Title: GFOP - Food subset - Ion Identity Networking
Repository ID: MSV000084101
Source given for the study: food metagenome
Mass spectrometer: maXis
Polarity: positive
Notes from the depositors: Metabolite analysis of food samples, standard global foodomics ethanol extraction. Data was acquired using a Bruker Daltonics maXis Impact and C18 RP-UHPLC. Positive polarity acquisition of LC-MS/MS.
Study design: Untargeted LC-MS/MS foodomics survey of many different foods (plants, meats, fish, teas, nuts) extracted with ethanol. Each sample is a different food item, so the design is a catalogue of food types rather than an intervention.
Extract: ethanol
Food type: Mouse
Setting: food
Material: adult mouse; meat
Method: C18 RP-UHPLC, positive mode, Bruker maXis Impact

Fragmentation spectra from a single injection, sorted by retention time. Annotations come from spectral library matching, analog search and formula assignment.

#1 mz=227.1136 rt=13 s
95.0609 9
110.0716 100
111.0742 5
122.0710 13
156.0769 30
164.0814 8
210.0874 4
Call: Level 2: Carnosine | C9H14N4O3 | [M+H]+ | C(c1cnc[nH]1)C(N=C(O)CCN)C(=O)O.
Assigned peaks: 95.0609 = C5H7N2+; 110.0716 = C5H8N3+ histidine immonium; 122.0710 = C6H8N3+; 156.0769 = C6H10N3O2+; 164.0814 = C8H10N3O+; 210.0874 = C9H12N3O3+

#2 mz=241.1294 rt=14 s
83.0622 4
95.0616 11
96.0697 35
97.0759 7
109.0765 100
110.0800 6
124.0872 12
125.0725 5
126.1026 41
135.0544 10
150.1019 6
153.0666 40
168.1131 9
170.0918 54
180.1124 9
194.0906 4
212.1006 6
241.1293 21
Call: Level 2: Anserine | C10H16N4O3 | [M+H]+ | Cn1cncc1CC(N=C(O)CCN)C(=O)O.
Assigned peaks: 109.0765 = C6H9N2+; 124.0872 = C6H10N3+; 126.1026 = C6H12N3+; 150.1019 = C8H12N3+; 153.0666 = C7H9N2O2+ (piece *C(Cc1cncn1C)C(=O)O); 168.1131 = C8H14N3O+; 170.0918 = C7H12N3O2+; 180.1124 = C9H14N3O+; 241.1293 = C10H17N4O3+ (precursor)

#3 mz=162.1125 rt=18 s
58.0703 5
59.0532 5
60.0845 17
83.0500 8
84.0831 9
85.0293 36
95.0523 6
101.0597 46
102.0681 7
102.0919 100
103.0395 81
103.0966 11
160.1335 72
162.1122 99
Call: Ion formula C7H16NO3+; adduct and structure open. Likely class: Organonitrogen compounds.
Assigned peaks: 83.0500 = C5H7O+; 85.0293 = C4H5O2+; 101.0597 = C5H9O2+; 102.0919 = C5H12NO+; 103.0395 = C4H7O3+; 162.1122 = C7H16NO3+ (precursor)

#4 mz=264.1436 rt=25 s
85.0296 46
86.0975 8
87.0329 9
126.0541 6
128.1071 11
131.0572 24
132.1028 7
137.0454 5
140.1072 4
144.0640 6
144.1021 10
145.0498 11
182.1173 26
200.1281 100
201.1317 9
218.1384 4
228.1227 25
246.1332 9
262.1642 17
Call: CAR 4:0;O2, C11H21NO6, [M+H]+; acylcarnitine by its class-specific fragments.
Assigned peaks: 86.0975 = C5H12N+; 128.1071 = C7H14NO+; 132.1028 = C6H14NO2+; 137.0454 = C4H9O5+; 140.1072 = C8H14NO+; 144.1021 = C7H14NO2+; 145.0498 = C6H9O4+; 182.1173 = C10H16NO2+; 200.1281 = C10H18NO3+; 218.1384 = C10H20NO4+; 228.1227 = C11H18NO4+; 246.1332 = C11H20NO5+

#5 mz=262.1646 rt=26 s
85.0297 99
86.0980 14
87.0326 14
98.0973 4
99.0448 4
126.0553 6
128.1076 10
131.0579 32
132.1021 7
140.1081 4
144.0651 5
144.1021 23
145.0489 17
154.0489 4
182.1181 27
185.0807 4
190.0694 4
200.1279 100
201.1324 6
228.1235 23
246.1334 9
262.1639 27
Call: acylcarnitine; CAR 5:0;O; C12H23NO5; [M+H]+.
Assigned peaks: 98.0973 = C6H12N+; 99.0448 = C5H7O2+; 126.0553 = C6H8NO2+; 128.1076 = C7H14NO+; 132.1021 = C6H14NO2+; 140.1081 = C8H14NO+; 144.0651 = C6H10NO3+; 144.1021 = C7H14NO2+; 145.0489 = C6H9O4+; 182.1181 = C10H16NO2+; 185.0807 = C9H13O4+; 200.1279 = C10H18NO3+; 228.1235 = C11H18NO4+; 246.1334 = C11H20NO5+; 262.1639 = C12H24NO5+ (precursor)

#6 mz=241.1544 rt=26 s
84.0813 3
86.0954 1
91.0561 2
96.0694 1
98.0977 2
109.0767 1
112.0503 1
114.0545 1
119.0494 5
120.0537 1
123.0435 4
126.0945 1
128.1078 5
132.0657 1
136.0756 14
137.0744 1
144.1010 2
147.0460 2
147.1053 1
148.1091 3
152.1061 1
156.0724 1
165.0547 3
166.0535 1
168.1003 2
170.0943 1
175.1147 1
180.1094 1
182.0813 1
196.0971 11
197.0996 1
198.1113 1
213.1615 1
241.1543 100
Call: Ion formula C12H21N2O3+; adduct and structure open. Likely class: Carboxylic acids and derivatives.
Assigned peaks: 84.0813 = C5H10N+; 109.0767 = C6H9N2+; 114.0545 = C5H8NO2+; 119.0494 = C8H7O+; 123.0435 = C7H7O2+; 128.1078 = C7H14NO+; 132.0657 = C5H10NO3+; 136.0756 = C8H10NO+; 182.0813 = C9H12NO3+; 196.0971 = C10H14NO3+; 241.1543 = C12H21N2O3+ (precursor)

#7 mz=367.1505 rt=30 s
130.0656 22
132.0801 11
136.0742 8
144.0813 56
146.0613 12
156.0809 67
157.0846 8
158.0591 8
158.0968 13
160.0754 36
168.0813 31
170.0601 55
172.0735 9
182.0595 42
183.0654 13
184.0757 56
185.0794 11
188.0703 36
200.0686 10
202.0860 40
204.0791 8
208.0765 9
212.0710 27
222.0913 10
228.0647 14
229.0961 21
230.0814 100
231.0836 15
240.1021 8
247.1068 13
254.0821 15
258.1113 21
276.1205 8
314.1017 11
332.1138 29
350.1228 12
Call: C17H22N2O7, [M+H]+: 1-beta-D-Glucopyranosyl-L-tryptophan or an isomer (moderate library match). C(=O)(O)C(N)Cc1cn(C2OC(CO)C(O)C(O)C2O)c2ccccc12. Class: Nucleosides, nucleotides, and analogues > Nucleoside and nucleotide analogues.
Assigned peaks: 130.0656 = C9H8N+; 132.0801 = C9H10N+; 144.0813 = C10H10N+; 156.0809 = C11H10N+; 158.0968 = C11H12N+; 160.0754 = C10H10NO+; 168.0813 = C12H10N+; 170.0601 = C11H8NO+; 182.0595 = C12H8NO+; 184.0757 = C12H10NO+; 188.0703 = C11H10NO2+; 202.0860 = C12H12NO2+; 208.0765 = C14H10NO+; 222.0913 = C15H12NO+; 230.0814 = C13H12NO3+; 240.1021 = C15H14NO2+; 314.1017 = C17H16NO5+; 332.1138 = C17H18NO6+

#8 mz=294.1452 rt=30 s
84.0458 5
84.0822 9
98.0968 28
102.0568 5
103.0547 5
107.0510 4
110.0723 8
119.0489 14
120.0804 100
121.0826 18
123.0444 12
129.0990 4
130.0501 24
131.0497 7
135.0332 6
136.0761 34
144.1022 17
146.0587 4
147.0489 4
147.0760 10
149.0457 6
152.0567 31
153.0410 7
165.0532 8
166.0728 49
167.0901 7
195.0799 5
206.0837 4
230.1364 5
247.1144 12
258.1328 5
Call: C14H20N3O4+; most likely C14H19N3O4 as [M+H]+. No structure assigned. Likely class: Carboxylic acids and derivatives.
Assigned peaks: 98.0968 = C6H12N+; 103.0547 = C8H7+; 110.0723 = C5H8N3+; 119.0489 = C8H7O+; 120.0804 = C8H10N+; 123.0444 = C7H7O2+; 130.0501 = C5H8NO3+; 131.0497 = C9H7O+; 136.0761 = C8H10NO+; 144.1022 = C7H14NO2+; 147.0760 = C5H11N2O3+
Ranked candidates for C14H19N3O4 [M+H]+: Phe-Gln, NC(=O)CCC(NC(=O)C(N)Cc1ccccc1)C(=O)O, p=24%; Phe-Gly-Ala, CC(NC(=O)CNC(=O)C(N)Cc1ccccc1)C(=O)O, p=6%; Phe-Ala-Gly, CC(NC(=O)C(N)Cc1ccccc1)C(=O)NCC(=O)O, p=5%; none of these, p=65%
